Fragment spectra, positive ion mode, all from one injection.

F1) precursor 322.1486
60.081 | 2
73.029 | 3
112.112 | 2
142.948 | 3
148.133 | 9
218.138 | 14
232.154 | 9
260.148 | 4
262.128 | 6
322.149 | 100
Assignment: Tentative composition C13H24NO8+. (p = 0.75). Retention 19 s.
Fragment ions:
m/z 60.081 C3H10N+
m/z 73.029 C3H5O2+
m/z 112.112 C7H14N+
m/z 148.133 C7H18NO2+
m/z 218.138 C10H20NO4+
m/z 232.154 C11H22NO4+
m/z 260.148 C12H22NO5+
m/z 262.128 C11H20NO6+
m/z 322.149 precursor

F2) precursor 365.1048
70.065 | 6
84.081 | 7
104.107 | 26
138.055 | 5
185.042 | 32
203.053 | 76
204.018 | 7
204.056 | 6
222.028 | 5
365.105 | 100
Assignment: Ion formula C12H22NaO11+; adduct and structure open. (p = 0.98). Retention 21 s.
Fragment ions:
m/z 185.042 C6H10NaO5+
m/z 203.053 C6H12NaO6+
m/z 365.105 precursor

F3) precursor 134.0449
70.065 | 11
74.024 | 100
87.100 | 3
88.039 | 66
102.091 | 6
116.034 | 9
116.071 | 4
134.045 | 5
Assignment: Aspartic acid, NC(CC(=O)O)C(=O)O; C4H7NO4, [M+H]+. No standard was run. (p = 0.96). Retention 23 s.
Fragment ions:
m/z 74.024 C2H4NO2+
m/z 88.039 C3H6NO2+
m/z 116.034 C4H6NO3+
m/z 134.045 precursor
Possible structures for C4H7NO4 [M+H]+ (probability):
Aspartic acid, NC(CC(=O)O)C(=O)O (0.96)
other (0.04)

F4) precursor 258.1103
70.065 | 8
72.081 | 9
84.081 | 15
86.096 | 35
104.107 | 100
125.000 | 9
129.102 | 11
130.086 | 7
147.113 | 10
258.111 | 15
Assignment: Ion formula C8H21NO6P+; adduct and structure open. (p = 0.94). Retention 30 s.
Fragment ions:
m/z 70.065 C4H8N+
m/z 72.081 C4H10N+
m/z 84.081 C5H10N+
m/z 86.096 C5H12N+
m/z 104.107 C5H14NO+
m/z 125.000 C2H6O4P+
m/z 130.086 C6H12NO2+
m/z 258.111 precursor

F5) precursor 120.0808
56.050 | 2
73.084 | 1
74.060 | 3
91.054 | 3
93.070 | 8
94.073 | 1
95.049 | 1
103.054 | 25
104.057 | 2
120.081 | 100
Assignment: Ion formula C8H10N+; adduct and structure open. (p = 1.00). Retention 33 s.
Fragment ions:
m/z 56.050 C3H6N+
m/z 91.054 C7H7+
m/z 93.070 C7H9+
m/z 103.054 C8H7+
m/z 120.081 precursor

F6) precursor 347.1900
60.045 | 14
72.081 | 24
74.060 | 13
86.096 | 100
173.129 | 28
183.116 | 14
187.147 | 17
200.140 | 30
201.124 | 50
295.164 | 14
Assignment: Ion C14H27N4O6+, likely [M+H]+ of C14H26N4O6; structure open. (p = 0.97). Retention 38 s.
Fragment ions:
m/z 60.045 C2H6NO+
m/z 72.081 C4H10N+
m/z 74.060 C3H8NO+
m/z 86.096 C5H12N+
m/z 173.129 C8H17N2O2+
m/z 200.140 C9H18N3O2+
m/z 201.124 C9H17N2O3+

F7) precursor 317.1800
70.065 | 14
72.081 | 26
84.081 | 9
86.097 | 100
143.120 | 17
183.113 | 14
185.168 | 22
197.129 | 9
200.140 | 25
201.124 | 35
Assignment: Ion C13H25N4O5+, likely [M+H]+ of C13H24N4O5; structure open. (p = 0.97). Retention 39 s.
Fragment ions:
m/z 70.065 C4H8N+
m/z 72.081 C4H10N+
m/z 84.081 C5H10N+
m/z 86.097 C5H12N+
m/z 183.113 C9H15N2O2+
m/z 197.129 C10H17N2O2+
m/z 200.140 C9H18N3O2+
m/z 201.124 C9H17N2O3+

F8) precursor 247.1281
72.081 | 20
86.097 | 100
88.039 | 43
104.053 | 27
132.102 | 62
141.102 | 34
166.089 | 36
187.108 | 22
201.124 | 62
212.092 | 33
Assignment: Putatively aspartylleucine (C10H18N2O5, [M+H]+): CC(C)CC(NC(=O)C(N)CC(=O)O)C(=O)O Regioisomers cannot be ruled out by MS2. Retention 41 s.
Fragment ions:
m/z 72.081 C4H10N+
m/z 86.097 C5H12N+
m/z 88.039 C3H6NO2+
m/z 132.102 C6H14NO2+
m/z 141.102 C7H13N2O+
m/z 187.108 C8H15N2O3+
m/z 201.124 C9H17N2O3+
m/z 212.092 C10H14NO4+

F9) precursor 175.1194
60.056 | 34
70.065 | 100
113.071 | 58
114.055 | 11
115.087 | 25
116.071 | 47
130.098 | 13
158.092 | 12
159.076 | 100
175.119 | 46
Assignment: Arginine, NC(N)=NCCCC(N)C(=O)O; C6H14N4O2, [M+H]+. No standard was run. (p = 0.91). Retention 42 s.
Fragment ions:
m/z 70.065 C4H8N+
m/z 113.071 C5H9N2O+
m/z 114.055 C5H8NO2+
m/z 115.087 C5H11N2O+
m/z 116.071 C5H10NO2+ from *CCCC(N)C(=O)O
m/z 130.098 C5H12N3O+
m/z 158.092 C6H12N3O2+
m/z 175.119 precursor
Possible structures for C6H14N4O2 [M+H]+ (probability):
Arginine, NC(N)=NCCCC(N)C(=O)O (0.91)
other (0.09)

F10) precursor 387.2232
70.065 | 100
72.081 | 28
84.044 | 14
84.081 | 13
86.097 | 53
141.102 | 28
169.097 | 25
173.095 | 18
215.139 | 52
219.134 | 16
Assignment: Ion C17H31N4O6+, likely [M+H]+ of C17H30N4O6; structure open. (p = 0.94). Retention 42 s.
Fragment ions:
m/z 70.065 C4H8N+
m/z 72.081 C4H10N+
m/z 84.044 C4H6NO+
m/z 84.081 C5H10N+
m/z 86.097 C5H12N+
m/z 141.102 C7H13N2O+
m/z 169.097 C8H13N2O2+
m/z 215.139 C10H19N2O3+
m/z 219.134 C9H19N2O4+

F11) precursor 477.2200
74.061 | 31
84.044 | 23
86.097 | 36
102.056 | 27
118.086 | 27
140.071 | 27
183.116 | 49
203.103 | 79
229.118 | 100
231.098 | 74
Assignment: Ion C19H33N4O10+, likely [M+H]+ of C19H32N4O10; structure open. (p = 0.98). Retention 44 s.
Fragment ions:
m/z 74.061 C3H8NO+
m/z 84.044 C4H6NO+
m/z 86.097 C5H12N+
m/z 102.056 C4H8NO2+
m/z 118.086 C5H12NO2+
m/z 140.071 C7H10NO2+
m/z 183.116 C14H15+
m/z 203.103 C8H15N2O4+
m/z 229.118 C10H17N2O4+
m/z 231.098 C9H15N2O5+
Possible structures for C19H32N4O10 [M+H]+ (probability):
CC(C)C(NC(=O)C(CCC(=O)O)NC(=O)C(CCC(=O)O)NC(=O)C(N)C(C)O)C(=O)O (in silico) (0.16)
other (0.84)

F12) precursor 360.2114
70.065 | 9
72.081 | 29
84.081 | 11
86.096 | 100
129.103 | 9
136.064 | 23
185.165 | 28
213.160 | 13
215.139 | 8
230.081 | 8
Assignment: Ion C16H30N3O6+, likely [M+H]+ of C16H29N3O6; structure open. (p = 0.94). Retention 44 s.
Fragment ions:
m/z 70.065 C4H8N+
m/z 72.081 C4H10N+
m/z 84.081 C5H10N+
m/z 86.096 C5H12N+
m/z 129.103 C6H13N2O+
m/z 136.064 C7H8N2O+•
m/z 185.165 C10H21N2O+
m/z 213.160 C11H21N2O2+
m/z 215.139 C10H19N2O3+
Possible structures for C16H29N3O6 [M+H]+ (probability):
Leu-Val-Glu, CC(C)CC(N)C(=O)NC(C(=O)NC(CCC(=O)O)C(=O)O)C(C)C (0.07)
Val-Leu-Glu, CC(C)CC(NC(=O)C(N)C(C)C)C(=O)NC(CCC(=O)O)C(=O)O (0.06)
other (0.87)

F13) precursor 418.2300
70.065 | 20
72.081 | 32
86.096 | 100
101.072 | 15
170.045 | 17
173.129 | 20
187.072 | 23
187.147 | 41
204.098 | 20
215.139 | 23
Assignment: Ion C17H32N5O7+, likely [M+H]+ of C17H31N5O7; structure open. (p = 0.96). Retention 44 s.
Fragment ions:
m/z 70.065 C4H8N+
m/z 72.081 C4H10N+
m/z 86.096 C5H12N+
m/z 101.072 C4H9N2O+
m/z 170.045 C7H8NO4+
m/z 173.129 C8H17N2O2+
m/z 187.072 C7H11N2O4+
m/z 187.147 C14H19+
m/z 204.098 C7H14N3O4+
m/z 215.139 C10H19N2O3+
Possible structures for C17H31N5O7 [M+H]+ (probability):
CC(C)CC(NC(=O)C(N)C(C)O)C(=O)NC(CC(N)=O)C(=O)NC(C)C(=O)O (in silico) (0.10)
CCC(C)C(NC(=O)C(N)C(C)O)C(=O)NC(CC(N)=O)C(=O)NC(C)C(=O)O (in silico) (0.04)
other (0.86)

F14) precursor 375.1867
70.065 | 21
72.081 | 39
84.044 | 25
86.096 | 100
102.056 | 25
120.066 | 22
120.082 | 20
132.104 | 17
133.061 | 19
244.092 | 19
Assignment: Ion C15H27N4O7+, likely [M+H]+ of C15H26N4O7; structure open. (p = 0.96). Retention 47 s.
Fragment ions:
m/z 70.065 C4H8N+
m/z 72.081 C4H10N+
m/z 84.044 C4H6NO+
m/z 86.096 C5H12N+
m/z 102.056 C4H8NO2+
m/z 120.066 C4H10NO3+
m/z 133.061 C4H9N2O3+
m/z 244.092 C9H14N3O5+

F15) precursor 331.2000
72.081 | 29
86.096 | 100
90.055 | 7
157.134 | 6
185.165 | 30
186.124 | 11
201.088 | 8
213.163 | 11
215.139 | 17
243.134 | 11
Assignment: Ion C14H27N4O5+, likely [M+H]+ of C14H26N4O5; structure open. (p = 0.95). Retention 47 s.
Fragment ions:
m/z 72.081 C4H10N+
m/z 86.096 C5H12N+
m/z 90.055 C3H8NO2+
m/z 157.134 C8H17N2O+
m/z 185.165 C10H21N2O+
m/z 186.124 C8H16N3O2+
m/z 201.088 C8H13N2O4+
m/z 215.139 C10H19N2O3+
m/z 243.134 C11H19N2O4+

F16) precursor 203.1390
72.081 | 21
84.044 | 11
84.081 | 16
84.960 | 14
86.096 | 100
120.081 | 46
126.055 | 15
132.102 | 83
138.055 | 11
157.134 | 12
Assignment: Ion C9H19N2O3+, likely [M+H]+ of C9H18N2O3; structure open. (p = 0.95). Retention 49 s.
Fragment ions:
m/z 72.081 C4H10N+
m/z 84.044 C4H6NO+
m/z 84.081 C5H10N+
m/z 86.096 C5H12N+
m/z 120.081 C8H10N+
m/z 126.055 C6H8NO2+
m/z 132.102 C6H14NO2+
m/z 157.134 C8H17N2O+
Possible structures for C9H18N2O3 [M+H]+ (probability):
Ala-Ile, CCC(C)C(NC(=O)C(C)N)C(=O)O (0.13)
Ala-Leu, CC(C)CC(NC(=O)C(C)N)C(=O)O (0.04)
other (0.83)

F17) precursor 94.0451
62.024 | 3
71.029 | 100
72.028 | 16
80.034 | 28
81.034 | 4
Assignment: No annotation. Retention 51 s.

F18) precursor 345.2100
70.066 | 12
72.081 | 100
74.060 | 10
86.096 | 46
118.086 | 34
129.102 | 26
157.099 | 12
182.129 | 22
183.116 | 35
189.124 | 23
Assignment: Ion C15H29N4O5+, likely [M+H]+ of C15H28N4O5; structure open. (p = 0.97). Retention 51 s.
Fragment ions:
m/z 70.066 C4H8N+
m/z 72.081 C4H10N+
m/z 74.060 C3H8NO+
m/z 86.096 C5H12N+
m/z 118.086 C5H12NO2+
m/z 129.102 C6H13N2O+
m/z 182.129 C9H16N3O+
m/z 189.124 C8H17N2O3+

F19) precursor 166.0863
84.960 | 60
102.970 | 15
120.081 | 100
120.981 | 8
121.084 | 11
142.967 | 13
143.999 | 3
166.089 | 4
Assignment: Ion formula C9H12NO2+; adduct and structure open. Possibly formed in the source. (p = 1.00). Retention 54 s.
Fragment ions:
m/z 120.081 C8H10N+

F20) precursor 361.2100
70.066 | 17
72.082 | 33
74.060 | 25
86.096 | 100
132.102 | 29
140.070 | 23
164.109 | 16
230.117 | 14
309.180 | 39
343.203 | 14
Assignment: Ion C15H29N4O6+, likely [M+H]+ of C15H28N4O6; structure open. (p = 0.95). Retention 56 s.
Fragment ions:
m/z 70.066 C4H8N+
m/z 72.082 C4H10N+
m/z 74.060 C3H8NO+
m/z 86.096 C5H12N+
m/z 132.102 C6H14NO2+
m/z 140.070 C7H10NO2+
m/z 230.117 C14H16NO2+

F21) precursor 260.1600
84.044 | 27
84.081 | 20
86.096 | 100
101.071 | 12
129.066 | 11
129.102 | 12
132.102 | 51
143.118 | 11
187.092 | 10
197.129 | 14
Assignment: Ion C11H22N3O4+, likely [M+H]+ of C11H21N3O4; structure open. (p = 0.93). Retention 57 s.
Fragment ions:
m/z 84.044 C4H6NO+
m/z 84.081 C5H10N+
m/z 86.096 C5H12N+
m/z 101.071 C4H9N2O+
m/z 129.066 C5H9N2O2+
m/z 129.102 C6H13N2O+
m/z 132.102 C6H14NO2+
m/z 143.118 C7H15N2O+
m/z 197.129 C10H17N2O2+
Possible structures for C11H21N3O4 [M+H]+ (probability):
Gly-Ile-Ala, CCC(C)C(NC(=O)CN)C(=O)NC(C)C(=O)O (0.09)
Gly-Ala-Ile, CCC(C)C(NC(=O)C(C)NC(=O)CN)C(=O)O (0.06)
Ala-Gly-Ile, CCC(C)C(NC(=O)CNC(=O)C(C)N)C(=O)O (0.04)
Gly-Leu-Ala, CC(C)CC(NC(=O)CN)C(=O)NC(C)C(=O)O (0.03)
other (0.78)

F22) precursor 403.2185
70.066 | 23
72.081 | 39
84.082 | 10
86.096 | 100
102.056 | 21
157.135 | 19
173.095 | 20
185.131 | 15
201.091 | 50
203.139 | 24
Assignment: Ion C17H31N4O7+, likely [M+H]+ of C17H30N4O7; structure open. (p = 0.95). Retention 64 s.
Fragment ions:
m/z 70.066 C4H8N+
m/z 72.081 C4H10N+
m/z 84.082 C5H10N+
m/z 86.096 C5H12N+
m/z 102.056 C4H8NO2+
m/z 173.095 C12H13O+
m/z 201.091 C13H13O2+
m/z 203.139 C9H19N2O3+

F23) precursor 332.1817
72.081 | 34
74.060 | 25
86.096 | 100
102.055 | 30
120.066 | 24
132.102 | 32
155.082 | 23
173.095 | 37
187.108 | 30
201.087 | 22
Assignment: Ion C14H26N3O6+, likely [M+H]+ of C14H25N3O6; structure open. (p = 0.96). Retention 69 s.
Fragment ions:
m/z 72.081 C4H10N+
m/z 74.060 C3H8NO+
m/z 86.096 C5H12N+
m/z 102.055 C4H8NO2+
m/z 120.066 C4H10NO3+
m/z 132.102 C6H14NO2+
m/z 155.082 C7H11N2O2+
m/z 173.095 C10H11N3+•
m/z 187.108 C8H15N2O3+
m/z 201.087 C8H13N2O4+

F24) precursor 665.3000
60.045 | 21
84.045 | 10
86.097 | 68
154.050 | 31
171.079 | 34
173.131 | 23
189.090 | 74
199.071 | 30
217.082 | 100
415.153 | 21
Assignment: Ion C26H45N6O14+, likely [M+H]+ of C26H44N6O14; structure open. Class: Polypeptides. (p = 0.91). Retention 70 s.
Fragment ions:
m/z 60.045 C2H6NO+
m/z 84.045 C4H6NO+
m/z 86.097 C5H12N+
m/z 154.050 C7H8NO3+
m/z 171.079 C10H9N3+•
m/z 415.153 C14H27N2O12+

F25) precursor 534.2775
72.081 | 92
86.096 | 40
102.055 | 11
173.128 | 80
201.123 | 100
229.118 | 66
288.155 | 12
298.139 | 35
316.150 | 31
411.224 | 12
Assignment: Ion C22H40N5O10+, likely [M+H]+ of C22H39N5O10; structure open. (p = 0.99). Retention 73 s.
Fragment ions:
m/z 72.081 C4H10N+
m/z 86.096 C5H12N+
m/z 102.055 C4H8NO2+
m/z 173.128 C8H17N2O2+
m/z 201.123 C9H17N2O3+
m/z 229.118 C10H17N2O4+
m/z 288.155 C12H22N3O5+
m/z 298.139 C13H20N3O5+
m/z 316.150 C13H22N3O6+
Possible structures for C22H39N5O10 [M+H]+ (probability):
CC(C)CC(NC(=O)C(CO)NC(=O)C(CCC(=O)O)NC(=O)C(N)C(C)C)C(=O)NC(CO)C(=O)O (in silico) (0.06)
CCC(C)C(NC(=O)C(CO)NC(=O)C(CCC(=O)O)NC(=O)C(N)C(C)C)C(=O)NC(CO)C(=O)O (in silico) (0.04)
other (0.90)

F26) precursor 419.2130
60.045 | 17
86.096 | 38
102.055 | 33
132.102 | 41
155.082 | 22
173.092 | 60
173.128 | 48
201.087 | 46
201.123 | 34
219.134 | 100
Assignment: Ion C17H31N4O8+, likely [M+H]+ of C17H30N4O8; structure open. Class: Polypeptides. (p = 0.96). Retention 74 s.
Fragment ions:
m/z 60.045 C2H6NO+
m/z 86.096 C5H12N+
m/z 102.055 C4H8NO2+
m/z 132.102 C6H14NO2+
m/z 155.082 C7H11N2O2+
m/z 173.092 C7H13N2O3+
m/z 173.128 C8H17N2O2+
m/z 201.087 C8H13N2O4+
m/z 201.123 C9H17N2O3+
m/z 219.134 C9H19N2O4+

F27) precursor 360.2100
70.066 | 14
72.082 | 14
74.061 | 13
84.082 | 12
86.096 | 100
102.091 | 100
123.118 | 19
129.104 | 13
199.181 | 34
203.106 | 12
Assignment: Ion C16H30N3O6+, likely [M+H]+ of C16H29N3O6; structure open. (p = 0.92). Retention 81 s.
Fragment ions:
m/z 70.066 C4H8N+
m/z 72.082 C4H10N+
m/z 74.061 C3H8NO+
m/z 84.082 C5H10N+
m/z 86.096 C5H12N+
m/z 102.091 C5H12NO+
m/z 199.181 C11H23N2O+
m/z 203.106 C13H15O2+

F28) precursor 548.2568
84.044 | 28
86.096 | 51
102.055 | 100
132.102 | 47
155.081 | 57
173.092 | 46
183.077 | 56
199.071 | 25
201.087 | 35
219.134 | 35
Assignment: Ion C22H38N5O11+, likely [M+H]+ of C22H37N5O11; structure open. (p = 0.99). Retention 88 s.
Fragment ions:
m/z 84.044 C4H6NO+
m/z 86.096 C5H12N+
m/z 102.055 C4H8NO2+
m/z 132.102 C6H14NO2+
m/z 155.081 C7H11N2O2+
m/z 173.092 C7H13N2O3+
m/z 183.077 C8H11N2O3+
m/z 199.071 C8H11N2O4+
m/z 201.087 C8H13N2O4+
m/z 219.134 C9H19N2O4+
Possible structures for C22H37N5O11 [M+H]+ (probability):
CC(C)CC(NC(=O)C(CO)NC(=O)C(CCC(=O)O)NC(=O)C(C)NC(=O)C(N)CCC(=O)O)C(=O)O (in silico) (0.15)
other (0.85)

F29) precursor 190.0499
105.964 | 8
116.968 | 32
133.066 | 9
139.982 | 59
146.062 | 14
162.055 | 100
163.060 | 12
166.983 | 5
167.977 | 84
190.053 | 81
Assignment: Unassigned. Retention 90 s.

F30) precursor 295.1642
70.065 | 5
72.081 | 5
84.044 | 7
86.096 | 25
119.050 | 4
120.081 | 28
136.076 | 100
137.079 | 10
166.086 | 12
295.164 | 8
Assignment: C15H22N2O4, seen as [M+H]+. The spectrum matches H-Tyr-Leu-OH, CC(C)CC(NC(=O)C(N)Cc1ccc(O)cc1)C(=O)O (MSI level 2). Stereochemistry is not determined. Retention 94 s.
Fragment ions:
m/z 70.065 C4H8N+
m/z 72.081 C4H10N+
m/z 84.044 C4H6NO+
m/z 86.096 C5H12N+
m/z 119.050 C8H7O+
m/z 120.081 C8H10N+
m/z 136.076 C8H10NO+
m/z 166.086 C9H12NO2+
m/z 295.164 precursor

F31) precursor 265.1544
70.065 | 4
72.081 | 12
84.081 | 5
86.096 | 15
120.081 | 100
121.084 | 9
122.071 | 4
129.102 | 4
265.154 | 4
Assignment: Neutral formula C14H20N2O3 ([M+H]+); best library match Phenylalanylvaline, SMILES CC(C)C(NC(=O)C(N)Cc1ccccc1)C(=O)O. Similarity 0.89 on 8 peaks. Retention 96 s.
Fragment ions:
m/z 70.065 C4H8N+
m/z 72.081 C4H10N+ valine immonium
m/z 84.081 C5H10N+
m/z 86.096 C5H12N+
m/z 120.081 C8H10N+ phenylalanine immonium
m/z 129.102 C6H13N2O+
m/z 265.154 precursor

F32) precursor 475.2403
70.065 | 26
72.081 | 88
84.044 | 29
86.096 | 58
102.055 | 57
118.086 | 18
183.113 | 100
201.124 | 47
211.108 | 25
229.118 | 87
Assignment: Ion C20H35N4O9+, likely [M+H]+ of C20H34N4O9; structure open. (p = 0.96). Retention 104 s.
Fragment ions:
m/z 70.065 C4H8N+
m/z 72.081 C4H10N+
m/z 84.044 C4H6NO+
m/z 86.096 C5H12N+
m/z 102.055 C4H8NO2+
m/z 118.086 C5H12NO2+
m/z 183.113 C9H15N2O2+
m/z 201.124 C9H17N2O3+
m/z 211.108 C10H15N2O3+
m/z 229.118 C10H17N2O4+
Possible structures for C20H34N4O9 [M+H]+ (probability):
CC(C)C(NC(=O)C(CCC(=O)O)NC(=O)C(NC(=O)C(N)CCC(=O)O)C(C)C)C(=O)O (in silico) (0.13)
other (0.87)

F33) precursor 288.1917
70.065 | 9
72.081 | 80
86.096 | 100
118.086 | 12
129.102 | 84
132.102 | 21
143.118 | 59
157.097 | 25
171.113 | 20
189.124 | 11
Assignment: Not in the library, but it fragments like Gly-Ile (CCC(C)C(NC(=O)CN)C(=O)O) offset by +99.0684 = +C5H9NO. So [M+H]+ of C13H25N3O4. The scaffold is a hypothesis. Retention 111 s.
Fragment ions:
m/z 70.065 C4H8N+
m/z 72.081 C4H10N+
m/z 86.096 C5H12N+
m/z 118.086 C5H12NO2+
m/z 129.102 C6H13N2O+
m/z 132.102 C6H14NO2+
m/z 143.118 C7H15N2O+
m/z 171.113 C8H15N2O2+
m/z 189.124 C8H17N2O3+

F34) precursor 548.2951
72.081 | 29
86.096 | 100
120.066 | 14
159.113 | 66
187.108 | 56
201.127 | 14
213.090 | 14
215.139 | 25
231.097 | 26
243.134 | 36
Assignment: Ion C23H42N5O10+, likely [M+H]+ of C23H41N5O10; structure open. (p = 0.93). Retention 113 s.
Fragment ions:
m/z 72.081 C4H10N+
m/z 86.096 C5H12N+
m/z 120.066 C4H10NO3+
m/z 159.113 C7H15N2O2+
m/z 187.108 C8H15N2O3+
m/z 201.127 C14H17O+
m/z 213.090 C14H13O2+
m/z 215.139 C10H19N2O3+
m/z 231.097 C9H15N2O5+
m/z 243.134 C11H19N2O4+
Possible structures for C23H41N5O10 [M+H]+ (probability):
CC(C)CC(NC(=O)C(NC(=O)C(N)CO)C(C)C)C(=O)NC(CCC(=O)O)C(=O)NC(C(=O)O)C(C)O (in silico) (0.14)
other (0.86)

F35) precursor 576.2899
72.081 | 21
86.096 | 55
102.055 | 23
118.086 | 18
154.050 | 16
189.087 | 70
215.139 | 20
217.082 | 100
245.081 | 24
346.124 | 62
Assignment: Ion C24H42N5O11+, likely [M+H]+ of C24H41N5O11; structure open. (p = 0.97). Retention 121 s.
Fragment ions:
m/z 72.081 C4H10N+
m/z 86.096 C5H12N+
m/z 102.055 C4H8NO2+
m/z 118.086 C5H12NO2+
m/z 154.050 C7H8NO3+
m/z 189.087 C7H13N2O4+
m/z 215.139 C10H19N2O3+
m/z 217.082 C8H13N2O5+
m/z 346.124 C13H20N3O8+

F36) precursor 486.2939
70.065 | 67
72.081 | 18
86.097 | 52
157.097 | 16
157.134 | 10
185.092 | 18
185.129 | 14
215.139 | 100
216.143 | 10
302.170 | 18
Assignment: Ion C22H40N5O7+, likely [M+H]+ of C22H39N5O7; structure open. Class: Polypeptides. (p = 0.98). Retention 122 s.
Fragment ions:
m/z 70.065 C4H8N+
m/z 72.081 C4H10N+
m/z 86.097 C5H12N+
m/z 157.097 C7H13N2O2+
m/z 157.134 C8H17N2O+
m/z 185.092 C8H13N2O3+
m/z 185.129 C9H17N2O2+
m/z 215.139 C10H19N2O3+
m/z 302.170 C13H24N3O5+
Possible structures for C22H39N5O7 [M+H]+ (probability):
CC(C)CC(NC(=O)C(C)N)C(=O)NC(CO)C(=O)N1CCCC1C(=O)NC(C(=O)O)C(C)C (in silico) (0.06)
CC(C)CC(N)C(=O)NC(C)C(=O)NC(CO)C(=O)N1CCCC1C(=O)NC(C(=O)O)C(C)C (in silico) (0.06)
other (0.88)

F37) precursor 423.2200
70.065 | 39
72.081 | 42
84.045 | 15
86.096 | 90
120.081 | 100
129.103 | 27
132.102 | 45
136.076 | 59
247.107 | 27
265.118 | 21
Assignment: Ion C20H31N4O6+, likely [M+H]+ of C20H30N4O6; structure open. (p = 0.96). Retention 122 s.
Fragment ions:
m/z 70.065 C4H8N+
m/z 72.081 C4H10N+
m/z 84.045 C4H6NO+
m/z 86.096 C5H12N+
m/z 120.081 C8H10N+
m/z 129.103 C6H13N2O+
m/z 132.102 C6H14NO2+
m/z 136.076 C8H10NO+
m/z 247.107 C13H15N2O3+
m/z 265.118 C13H17N2O4+

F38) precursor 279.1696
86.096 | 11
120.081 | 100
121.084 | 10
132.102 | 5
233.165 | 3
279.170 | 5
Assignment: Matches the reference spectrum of H-Phe-Leu-OH. Formula C15H22N2O3, ion [M+H]+, structure CC(C)CC(NC(=O)C(N)Cc1ccccc1)C(=O)O. The spectrum does not separate it from Phenylalanylisoleucine (CCC(C)C(NC(=O)C(N)Cc1ccccc1)C(=O)O). Retention 126 s.
Fragment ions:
m/z 86.096 C5H12N+
m/z 120.081 C8H10N+
m/z 132.102 C6H14NO2+
m/z 233.165 C14H21N2O+
m/z 279.170 precursor

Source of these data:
Sample origin: Mus musculus
Mass spectrometer: Q Exactive
Health: healthy
Genotype: Ldlr knockout
Time: age 12.5 weeks
Material: feces
Method: RPLC positive mode Q Exactive
Treatment: air (control)
Medium: high-fat diet
Data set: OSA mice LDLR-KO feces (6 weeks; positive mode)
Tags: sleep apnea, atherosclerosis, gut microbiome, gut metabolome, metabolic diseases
